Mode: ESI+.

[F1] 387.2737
[79.055, 408] C6H7+, [81.071, 999] C6H9+, [83.086, 585] C6H11+, [91.055, 410] C7H7+, [93.070, 703] C7H9+, [95.050, 307] C6H7O+, [95.086, 887] C7H11+, [97.065, 314] C6H9O+, [99.081, 753] C6H11O+, [105.070, 678] C8H9+, [107.086, 960] C8H11+, [109.065, 467] C7H9O+, [109.102, 773] C8H13+, [111.081, 334] C7H11O+, [119.086, 713] C9H11+, [121.065, 286] C8H9O+, [121.101, 684], [123.081, 314], [123.117, 565] C9H15+, [131.086, 394], [133.101, 497], [135.081, 518] C9H11O+, [135.117, 305] C10H15+, [137.096, 324] C9H13O+, [145.101, 497], [147.117, 831] C11H15+, [149.096, 401] C10H13O+, [149.132, 356] C11H17+, [159.117, 372] C12H15+, [161.132, 571] C12H17+, [163.148, 285] C12H19+, [165.127, 341], [187.148, 352] C14H19+, [315.232, 464] C21H31O2+ (loss of H8O4), [333.243, 578] C21H33O3+ (loss of 3 H2O), [351.253, 876] C21H35O4+ (loss of 2 H2O).
Which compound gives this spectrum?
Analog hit: 13,14-dihydro Prostaglandin F1-alpha | CCCCCC(O)CCC1C(O)CC(O)C1CCCCCCC(=O)O | [M+H]+ | delta +27.9949 | +CO. Formula C21H38O6, [M+H]+. Treat the relationship as a lead only. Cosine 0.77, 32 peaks. Retention 6.9 min.

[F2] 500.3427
[79.055, 41] C6H7+, [81.070, 103] C6H9+, [83.050, 25], [87.045, 30], [89.060, 361] C4H9O2+, [93.070, 96] C7H9+, [95.086, 62] C7H11+, [97.065, 57] C6H9O+, [97.102, 34], [99.044, 38], [111.117, 25], [121.101, 192], [133.086, 205], [139.112, 379] C9H15O+, [157.122, 61] C9H17O2+, [177.112, 46] C8H17O4+, [183.138, 999] C11H19O2+, [199.133, 39], [201.148, 155] C11H21O3+, [245.175, 126] C13H25O4+, [289.201, 76], [333.227, 37], [377.254, 39], [421.280, 21], [465.306, 141] C23H45O9+ (loss of H2O + NH3), [483.317, 27].
Which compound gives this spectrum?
Ion C23H50NO10+, likely [M+NH4]+ of C23H46O10; structure open. Estimated probability 0.99. Retention 6.9 min.

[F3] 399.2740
[79.055, 404] C6H7+, [81.071, 497] C6H9+, [85.065, 130], [91.055, 536] C7H7+, [93.070, 646] C7H9+, [95.050, 165], [95.086, 526] C7H11+, [97.065, 584] C6H9O+, [105.070, 442] C8H9+, [107.086, 598] C8H11+, [109.065, 155] C7H9O+, [109.102, 227] C8H13+, [111.081, 255] C7H11O+, [117.070, 179] C9H9+, [119.086, 569] C9H11+, [121.101, 972], [123.081, 116], [131.086, 473], [133.101, 999], [135.117, 525] C10H15+, [137.096, 177] C9H13O+, [145.101, 491], [147.117, 481] C11H15+, [149.096, 128] C10H13O+, [149.133, 172] C11H17+, [151.112, 120] C10H15O+, [157.101, 119] C12H13+, [159.117, 381] C12H15+, [161.132, 171] C12H17+, [171.117, 115] C13H15+, [173.133, 515] C13H17+, [187.148, 244] C14H19+, [189.164, 303], [215.179, 533], [233.190, 193], [251.201, 124].
What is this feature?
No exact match. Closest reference: Lagochilin, CC1CCC2C(C)(CO)C(O)CCC2(C)C12CCC(CO)(CCO)O2 ([M+H]+ 357.2636), shifted by +42.0106 (+C2H2O). So [M+H]+ of C22H38O6. Treat the relationship as a lead only. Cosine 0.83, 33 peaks. Retention 6.9 min.

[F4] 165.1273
[79.055, 28] C6H7+ (loss of C5H10O), [81.070, 48] C6H9+ (loss of C5H8O), [83.086, 19], [91.055, 36] C7H7+ (loss of C4H10O), [93.070, 29] C7H9+ (loss of C4H8O), [95.050, 782] C6H7O+ (loss of C5H10), [95.086, 34] C7H11+ (loss of C4H6O), [105.070, 69] C8H9+ (loss of C3H8O), [107.086, 119] C8H11+ (loss of C3H6O), [109.065, 251] C7H9O+ (loss of C4H8), [119.086, 63] C9H11+ (loss of C2H6O), [121.101, 31], [123.081, 28], [123.117, 20], [137.096, 21] C9H13O+ (loss of C2H4), [137.132, 18], [147.080, 21], [147.117, 145] C11H15+ (loss of H2O), [165.127, 999] C11H17O+ (precursor).
Which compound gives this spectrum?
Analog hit: Cashmeran | CC1C(C)(C)C2=C(C(=O)CCC2)C1(C)C | [M+H]+ | delta -42.0470 | -C3H6. Likely C11H16O, observed as [M+H]+. The scaffold is a hypothesis. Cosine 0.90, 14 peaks. Retention 6.9 min.

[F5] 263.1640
[79.055, 505] C6H7+ (loss of C10H16O3), [81.071, 522] C6H9+ (loss of C10H14O3), [91.055, 630] C7H7+ (loss of C9H16O3), [93.070, 658] C7H9+ (loss of C9H14O3), [95.050, 390] C6H7O+ (loss of C10H16O2), [95.086, 450] C7H11+ (loss of C9H12O3), [105.070, 566] C8H9+ (loss of C8H14O3), [107.086, 560] C8H11+ (loss of C8H12O3), [109.065, 403] C7H9O+ (loss of C9H14O2), [117.070, 342] C9H9+ (loss of C7H14O3), [119.086, 548] C9H11+ (loss of C7H12O3), [121.065, 278] C8H9O+ (loss of C8H14O2), [121.101, 439], [123.081, 435], [129.070, 313] C10H9+ (loss of C6H14O3), [131.086, 730], [133.101, 544], [135.080, 295] C9H11O+ (loss of C7H12O2), [135.117, 311] C10H15+ (loss of C6H8O3), [137.023, 414] C7H5O3+ (loss of C9H18), [143.086, 397] C11H11+ (loss of C5H12O3), [145.101, 447], [147.080, 335] C10H11O+ (loss of C6H12O2), [147.117, 494] C11H15+ (loss of C5H8O3), [149.096, 283] C10H13O+ (loss of C6H10O2), [157.101, 474] C12H13+ (loss of C4H10O3), [161.096, 340] C11H13O+ (loss of C5H10O2), [171.117, 320] C13H15+ (loss of C3H8O3), [185.133, 432] C14H17+ (loss of C2H6O3), [187.148, 349] C14H19+ (loss of C2H4O3), [203.106, 288] C13H15O2+ (loss of C3H8O), [203.143, 500] C14H19O+ (loss of C2H4O2), [221.117, 476] C13H17O3+ (loss of C3H6), [227.143, 300] C16H19O+ (loss of 2 H2O), [245.154, 546] C16H21O2+ (loss of H2O), [263.164, 999] C16H23O3+ (precursor).
Identity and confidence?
Composition C16H23O3+; not identified further. Estimated probability 1.00. Retention 6.9 min.

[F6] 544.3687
[79.055, 47] C6H7+, [81.070, 109] C6H9+, [83.050, 27], [87.045, 38], [89.060, 441] C4H9O2+, [93.070, 104] C7H9+, [95.086, 60] C7H11+, [97.065, 60] C6H9O+, [97.102, 36], [99.045, 41] C5H7O2+, [111.117, 25], [121.101, 178], [133.086, 253], [139.112, 373] C9H15O+, [157.122, 62] C9H17O2+, [177.112, 65] C8H17O4+, [183.138, 999] C11H19O2+, [199.133, 44] C11H19O3+, [201.148, 151] C11H21O3+, [245.175, 120] C13H25O4+, [289.201, 65] C15H29O5+, [333.227, 28], [377.253, 26], [421.279, 21], [509.332, 90] C25H49O10+ (loss of H2O + NH3).
What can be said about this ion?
Ion C25H54NO11+, likely [M+NH4]+ of C25H50O11; structure open. Estimated probability 0.99. Retention 7.0 min.

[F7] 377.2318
[79.055, 422] C6H7+, [81.070, 530] C6H9+, [83.050, 226] C5H7O+, [91.055, 573] C7H7+, [93.070, 627] C7H9+, [95.050, 412] C6H7O+, [95.086, 424] C7H11+, [97.065, 267] C6H9O+, [105.070, 567] C8H9+, [107.050, 301] C7H7O+, [107.086, 485] C8H11+, [109.065, 475] C7H9O+, [109.102, 243] C8H13+, [117.070, 395] C9H9+, [119.086, 545] C9H11+, [121.065, 314] C8H9O+, [121.101, 334], [123.081, 311], [125.096, 283] C8H13O+, [129.070, 363] C10H9+, [131.086, 564], [133.101, 468], [135.081, 329] C9H11O+, [143.086, 394] C11H11+, [145.101, 531], [147.080, 264] C10H11O+, [147.117, 365] C11H15+, [149.096, 314] C10H13O+, [155.085, 228] C12H11+, [157.101, 368] C12H13+, [159.117, 354] C12H15+, [169.101, 279] C13H13+, [171.117, 387] C13H15+, [173.133, 283] C13H17+, [341.211, 233] C22H29O3+ (loss of 2 H2O), [377.231, 999] C22H33O5+ (precursor).
Which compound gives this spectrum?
Ion C22H33O5+, likely [M+H]+ of C22H32O5; structure open. Estimated probability 0.81. Retention 7.0 min.

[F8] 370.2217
[79.055, 275] C6H7+, [81.070, 410] C6H9+, [91.055, 448] C7H7+, [93.070, 550] C7H9+, [95.086, 310] C7H11+, [105.070, 521] C8H9+, [107.086, 491] C8H11+, [109.065, 254] C7H9O+, [117.070, 294] C9H9+, [119.086, 556] C9H11+, [121.101, 325], [129.070, 253] C10H9+, [131.086, 540], [133.101, 918], [139.075, 267] C8H11O2+, [143.086, 301] C11H11+, [145.101, 999], [147.117, 471] C11H15+, [151.075, 306] C9H11O2+, [157.101, 467] C12H13+, [159.080, 279] C11H11O+, [159.117, 382] C12H15+, [161.096, 267] C11H13O+, [169.102, 255] C13H13+, [171.117, 450] C13H15+ (loss of C6H17NO6), [173.096, 477] C12H13O+ (loss of C7H19NO5), [175.112, 359] C12H15O+ (loss of C7H17NO5), [253.159, 464] C18H21O+ (loss of CH11NO5), [271.169, 493] C18H23O2+ (loss of CH9NO4), [273.185, 325] C18H25O2+ (loss of CH7NO4), [281.154, 522] C19H21O2+ (loss of H11NO4), [289.179, 277] C18H25O3+ (loss of CH7NO3), [299.164, 731] C19H23O3+ (loss of H9NO3), [299.201, 598], [317.175, 935] C19H25O4+ (loss of 2 H2O + NH3), [335.185, 731] C19H27O5+ (loss of H2O + NH3).
Best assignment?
Ion C19H32NO6+, likely [M+NH4]+ of C19H28O6; structure open. Estimated probability 0.97. Retention 7.0 min.

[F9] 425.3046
[79.055, 532] C6H7+, [81.070, 814] C6H9+, [85.065, 294] C5H9O+, [91.055, 532] C7H7+, [93.070, 959] C7H9+, [95.050, 496] C6H7O+, [95.086, 899] C7H11+, [97.065, 346] C6H9O+, [99.045, 402] C5H7O2+, [105.070, 964] C8H9+, [107.086, 999] C8H11+, [109.065, 815] C7H9O+, [109.102, 655] C8H13+, [117.070, 355] C9H9+, [119.086, 953] C9H11+, [121.101, 626], [123.081, 403], [125.096, 592] C8H13O+, [131.086, 777], [133.101, 807], [135.081, 455] C9H11O+, [143.086, 497] C11H11+, [145.101, 799], [147.081, 300] C10H11O+, [147.117, 664] C11H15+, [149.096, 698] C10H13O+, [157.101, 657] C12H13+, [159.117, 650] C12H15+, [161.096, 330] C11H13O+, [169.101, 435] C13H13+, [171.117, 524] C13H15+, [173.133, 467] C13H17+, [183.116, 332] C14H15+, [185.133, 326] C14H17+, [197.133, 359] C15H17+, [231.084, 491].
Best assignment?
Composition C28H41O3+; not identified further. Estimated probability 1.00. Retention 7.0 min.

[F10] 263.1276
[79.055, 193] C6H7+ (loss of C9H12O4), [81.070, 235] C6H9+ (loss of C9H10O4), [91.055, 229] C7H7+ (loss of C8H12O4), [93.070, 269] C7H9+ (loss of C8H10O4), [95.050, 161] C6H7O+ (loss of C9H12O3), [95.086, 226] C7H11+ (loss of C8H8O4), [105.070, 280] C8H9+ (loss of C7H10O4), [107.086, 231] C8H11+ (loss of C7H8O4), [109.065, 193] C7H9O+ (loss of C8H10O3), [111.081, 162] C7H11O+ (loss of C8H8O3), [117.070, 151] C9H9+ (loss of C6H10O4), [119.086, 272] C9H11+ (loss of C6H8O4), [121.065, 136] C8H9O+ (loss of C7H10O3), [121.101, 139], [123.081, 153], [129.070, 146] C10H9+ (loss of C5H10O4), [131.086, 272], [133.101, 235], [135.081, 143] C9H11O+ (loss of C6H8O3), [135.117, 139] C10H15+ (loss of C5H4O4), [137.023, 445] C7H5O3+ (loss of C8H14O), [143.086, 195] C11H11+ (loss of C4H8O4), [145.101, 203], [147.081, 128] C10H11O+ (loss of C5H8O3), [147.117, 205] C11H15+ (loss of C4H4O4), [157.101, 229] C12H13+ (loss of C3H6O4), [159.117, 130] C12H15+ (loss of C3H4O4), [161.096, 190] C11H13O+ (loss of C4H6O3), [171.117, 138] C13H15+ (loss of C2H4O4), [179.107, 243] C11H15O2+ (loss of C4H4O2), [185.133, 170] C14H17+ (loss of CH2O4), [203.107, 182] C13H15O2+ (loss of C2H4O2), [203.143, 144], [221.117, 999] C13H17O3+ (loss of C2H2O), [245.154, 246], [263.127, 646] C15H19O4+ (precursor).
Which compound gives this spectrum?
Composition C15H19O4+; not identified further. Estimated probability 1.00. Retention 7.0 min.

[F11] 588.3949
[79.055, 55] C6H7+, [81.070, 124] C6H9+, [83.050, 30], [87.045, 56] C4H7O2+, [89.060, 494] C4H9O2+, [91.055, 24], [93.070, 119] C7H9+, [95.050, 28], [95.086, 83] C7H11+, [97.065, 69] C6H9O+, [97.102, 32], [99.044, 49] C5H7O2+, [104.107, 34], [105.070, 22], [109.065, 23], [111.117, 31], [117.091, 27], [121.101, 220], [133.086, 315], [139.112, 410] C9H15O+, [157.122, 56] C9H17O2+, [177.112, 79] C8H17O4+, [183.138, 999] C11H19O2+, [199.133, 57] C11H19O3+, [201.149, 155] C11H21O3+, [245.175, 114] C13H25O4+, [289.201, 76] C15H29O5+, [333.227, 31], [377.253, 25], [553.359, 69] C27H53O11+ (loss of H2O + NH3).
Best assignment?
Ion C27H58NO12+, likely [M+NH4]+ of C27H54O12; structure open. Estimated probability 0.99. Retention 7.0 min.

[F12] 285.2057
[79.055, 329] C6H7+, [81.070, 247] C6H9+, [91.055, 326] C7H7+ (loss of C9H22O4), [93.070, 198] C7H9+ (loss of C9H20O4), [95.050, 71] C6H7O+ (loss of C10H22O3), [95.086, 320] C7H11+ (loss of C9H18O4), [97.065, 95] C6H9O+ (loss of C10H20O3), [99.081, 371] C6H11O+ (loss of C10H18O3), [105.070, 230] C8H9+ (loss of C8H20O4), [107.086, 999] C8H11+ (loss of C8H18O4), [109.065, 87] C7H9O+ (loss of C9H20O3), [109.101, 197] C8H13+ (loss of C8H16O4), [119.086, 430] C9H11+ (loss of C7H18O4), [121.101, 206], [123.117, 93] C9H15+ (loss of C7H14O4), [127.112, 190] C8H15O+ (loss of C8H14O3), [131.086, 97], [133.101, 454], [135.081, 129] C9H11O+ (loss of C7H18O3), [135.117, 142] C10H15+ (loss of C6H14O4), [141.127, 307] C9H17O+ (loss of C7H12O3), [143.070, 117] C7H11O3+ (loss of C9H18O), [143.086, 67] C11H11+ (loss of C5H18O4), [145.101, 96], [147.117, 221] C11H15+ (loss of C5H14O4), [151.112, 125] C10H15O+ (loss of C6H14O3), [157.101, 71], [161.132, 75], [169.122, 91] C10H17O2+ (loss of C6H12O2), [171.117, 93] C13H15+ (loss of C3H14O4), [190.131, 73], [203.179, 855] C15H23+ (loss of CH6O4), [221.190, 205] C15H25O+ (loss of CH2O2 + H2O), [231.174, 101] C16H23O+ (loss of 3 H2O), [249.185, 347] C16H25O2+ (loss of 2 H2O), [267.195, 169] C16H27O3+ (loss of H2O).
Best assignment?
Ion C16H29O4+, likely [M+H]+ of C16H28O4; structure open. Estimated probability 0.80. Retention 7.1 min.

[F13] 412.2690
[79.055, 674] C6H7+, [81.071, 871] C6H9+, [91.055, 792] C7H7+, [93.070, 914] C7H9+, [95.050, 536] C6H7O+, [95.086, 590] C7H11+, [97.065, 439] C6H9O+, [105.070, 819] C8H9+, [107.049, 350] C7H7O+, [107.086, 643] C8H11+, [109.065, 999] C7H9O+, [117.070, 745] C9H9+, [119.086, 881] C9H11+, [121.065, 394] C8H9O+, [121.101, 373], [123.081, 433], [129.070, 574] C10H9+, [131.086, 861], [133.101, 657], [135.081, 576] C9H11O+, [137.096, 334] C9H13O+, [143.086, 729] C11H11+, [145.101, 747], [147.081, 394] C10H11O+, [147.117, 434] C11H15+, [149.096, 368] C10H13O+, [155.085, 348] C12H11+, [157.101, 595] C12H13+, [159.117, 464] C12H15+, [161.096, 356] C11H13O+, [169.101, 521] C13H13+, [171.117, 479] C13H15+, [175.112, 324] C12H15O+, [181.101, 322] C14H13+, [183.117, 395] C14H15+, [341.211, 343] C22H29O3+ (loss of H9NO3).
Annotation?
Ion C22H38NO6+, likely [M+NH4]+ of C22H34O6; structure open. Estimated probability 0.97. Retention 7.1 min.

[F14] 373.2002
[79.055, 228] C6H7+, [81.034, 106] C5H5O+, [81.070, 238] C6H9+, [91.055, 240] C7H7+, [93.070, 293] C7H9+, [95.050, 191] C6H7O+, [95.086, 230] C7H11+, [97.065, 149] C6H9O+, [105.070, 276] C8H9+, [107.049, 169] C7H7O+, [107.086, 243] C8H11+, [109.065, 238] C7H9O+, [109.102, 111], [117.070, 156] C9H9+, [119.086, 260] C9H11+, [121.065, 152] C8H9O+, [121.101, 153], [123.081, 133], [129.070, 159] C10H9+, [131.086, 234], [133.065, 152] C9H9O+, [133.101, 203], [135.081, 178] C9H11O+, [143.086, 178] C11H11+, [145.101, 230], [147.080, 145] C10H11O+, [147.117, 159], [149.096, 152] C10H13O+, [157.101, 168] C12H13+, [159.080, 128] C11H11O+, [159.117, 162] C12H15+, [161.096, 133] C11H13O+, [171.117, 128] C13H15+, [183.117, 112] C14H15+ (loss of C8H14O5), [355.189, 212], [373.198, 999] C22H29O5+ (precursor).
Best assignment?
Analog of Canrenoic acid (CC12CCC(=O)C=C1C=CC1C2CCC2(C)C1CCC2(O)CCC(=O)O); mass difference +13.9793, +O -H2. So [M+H]+ of C22H28O5. Reads as CH2 oxidized to a carbonyl. The formula is firmer than the structure. Retention 7.1 min.

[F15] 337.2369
[79.055, 880] C6H7+, [81.070, 755] C6H9+, [83.050, 240] C5H7O+, [85.065, 205] C5H9O+, [91.055, 767] C7H7+, [93.070, 999] C7H9+, [95.050, 298] C6H7O+, [95.086, 712] C7H11+, [97.065, 546] C6H9O+, [105.070, 772] C8H9+, [107.086, 672] C8H11+, [109.065, 264] C7H9O+, [109.101, 346] C8H13+, [111.081, 257] C7H11O+, [117.070, 342] C9H9+, [119.086, 875] C9H11+, [121.065, 261] C8H9O+, [121.101, 680], [123.081, 355], [125.096, 229] C8H13O+, [131.086, 660], [133.101, 938], [135.081, 230] C9H11O+, [135.117, 684] C10H15+, [143.085, 264] C11H11+ (loss of C9H22O4), [145.101, 615], [147.117, 439] C11H15+ (loss of C9H18O4), [149.096, 260] C10H13O+ (loss of C10H20O3), [157.101, 306] C12H13+ (loss of C8H20O4), [159.117, 561] C12H15+ (loss of C8H18O4), [161.096, 208] C11H13O+ (loss of C9H20O3), [161.132, 519] C12H17+ (loss of C8H16O4), [171.117, 306] C13H15+ (loss of C7H18O4), [173.132, 394] C13H17+ (loss of C7H16O4), [185.133, 216] C14H17+ (loss of C6H16O4), [301.216, 285] C20H29O2+ (loss of 2 H2O).
Which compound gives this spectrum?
Composition C20H33O4+; not identified further. Estimated probability 1.00. Retention 7.2 min.

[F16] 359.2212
[79.055, 655] C6H7+, [81.070, 791] C6H9+, [91.055, 760] C7H7+, [93.070, 999] C7H9+, [95.050, 565] C6H7O+, [95.086, 760] C7H11+, [97.065, 362] C6H9O+, [105.070, 895] C8H9+, [107.086, 869] C8H11+, [109.065, 751] C7H9O+, [109.101, 454] C8H13+, [117.070, 573] C9H9+, [119.086, 895] C9H11+, [121.065, 318] C8H9O+, [121.101, 581], [123.081, 452], [129.070, 509] C10H9+, [131.086, 870], [133.101, 702], [135.080, 450] C9H11O+, [143.085, 623] C11H11+, [145.101, 743], [147.080, 354] C10H11O+, [147.117, 595] C11H15+, [149.096, 363] C10H13O+, [155.085, 346] C12H11+, [157.101, 659] C12H13+, [159.117, 532] C12H15+, [169.101, 486] C13H13+ (loss of C9H18O4), [171.117, 573] C13H15+ (loss of C9H16O4), [173.132, 341] C13H17+ (loss of C9H14O4), [181.101, 337] C14H13+ (loss of C8H18O4), [183.117, 377] C14H15+ (loss of C8H16O4), [185.132, 323] C14H17+ (loss of C8H14O4), [341.211, 450] C22H29O3+ (loss of H2O), [359.221, 627] C22H31O4+ (precursor).
Which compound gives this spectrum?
Ion C22H31O4+, likely [M+H]+ of C22H30O4; structure open. Estimated probability 0.94. Retention 7.2 min.
Ranked candidates for C22H30O4 [M+H]+: Canrenoic acid, CC12CCC(=O)C=C1C=CC1C2CCC2(C)C1CCC2(O)CCC(=O)O: 24% | 13-epi-13-J4-NeuroP, CCC1C(=O)C=CC1C=CC(O)CC=CCC=CCC=CCCC(=O)O: 4% | something else: 72%

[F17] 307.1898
[79.055, 296] C6H7+, [81.070, 338] C6H9+, [83.086, 221] C6H11+, [91.055, 324] C7H7+, [93.070, 566] C7H9+, [95.050, 219] C6H7O+, [95.086, 550] C7H11+, [97.065, 427] C6H9O+, [99.081, 426] C6H11O+, [105.070, 341] C8H9+, [107.049, 195] C7H7O+, [107.086, 385] C8H11+, [109.065, 278] C7H9O+ (loss of C11H18O3), [109.101, 274] C8H13+ (loss of C10H14O4), [111.081, 999] C7H11O+ (loss of C11H16O3), [117.070, 245] C9H9+ (loss of C9H18O4), [119.086, 368] C9H11+ (loss of C9H16O4), [121.065, 219] C8H9O+ (loss of C10H18O3), [121.101, 215], [123.081, 257], [131.086, 298], [133.101, 282], [135.080, 258] C9H11O+ (loss of C9H16O3), [139.075, 355] C8H11O2+ (loss of C10H16O2), [145.101, 289], [147.080, 215] C10H11O+ (loss of C8H16O3), [151.075, 813] C9H11O2+ (loss of C9H16O2), [153.091, 245] C9H13O2+ (loss of C9H14O2), [157.101, 201] C12H13+ (loss of C6H14O4), [189.127, 308] C13H17O+ (loss of C5H10O3), [207.138, 351] C13H19O2+ (loss of C5H8O2), [231.138, 291] C15H19O2+ (loss of C3H8O2), [247.169, 246] C16H23O2+ (loss of C2H4O2), [271.169, 257] C18H23O2+ (loss of 2 H2O), [289.180, 873] C18H25O3+ (loss of H2O), [307.189, 638] C18H27O4+ (precursor).
What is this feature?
Composition C18H27O4+; not identified further. Estimated probability 0.99. Retention 7.2 min.

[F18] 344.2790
[79.055, 65] C6H7+, [80.050, 65] C5H6N+, [81.070, 131] C6H9+, [82.066, 440] C5H8N+, [83.086, 100] C6H11+, [91.055, 109] C7H7+, [93.070, 135] C7H9+, [94.066, 150] C6H8N+, [95.050, 67] C6H7O+, [95.086, 97] C7H11+, [97.065, 47] C6H9O+, [97.102, 156] C7H13+, [105.070, 79] C8H9+, [107.086, 91] C8H11+, [109.065, 64] C7H9O+, [109.101, 53] C8H13+, [110.060, 84] C6H8NO+, [112.076, 94] C6H10NO+, [119.086, 81] C9H11+, [121.101, 57], [123.081, 35], [131.086, 63], [133.101, 66], [135.081, 50] C9H11O+, [135.117, 49] C10H15+, [145.101, 56], [147.117, 82] C11H15+ (loss of C8H23NO4), [159.117, 36], [171.117, 39], [181.159, 86] C12H21O+ (loss of C7H17NO3), [249.148, 62], [260.237, 40] C18H30N+ (loss of CH8O4), [278.248, 47] C18H32NO+ (loss of CH6O3), [290.248, 127] C19H32NO+ (loss of 3 H2O), [308.258, 999] C19H34NO2+ (loss of 2 H2O), [326.268, 60].
Which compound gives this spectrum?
Composition C19H38NO4+; not identified further. Estimated probability 0.99. Retention 7.2 min.

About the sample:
Source given for the study: environmental samples
Mass spectrometer: Q Exactive
Extract: PPL solid-phase extraction
Material: seawater dissolved organic matter
Method: positive mode
Setting: sea foam
Title: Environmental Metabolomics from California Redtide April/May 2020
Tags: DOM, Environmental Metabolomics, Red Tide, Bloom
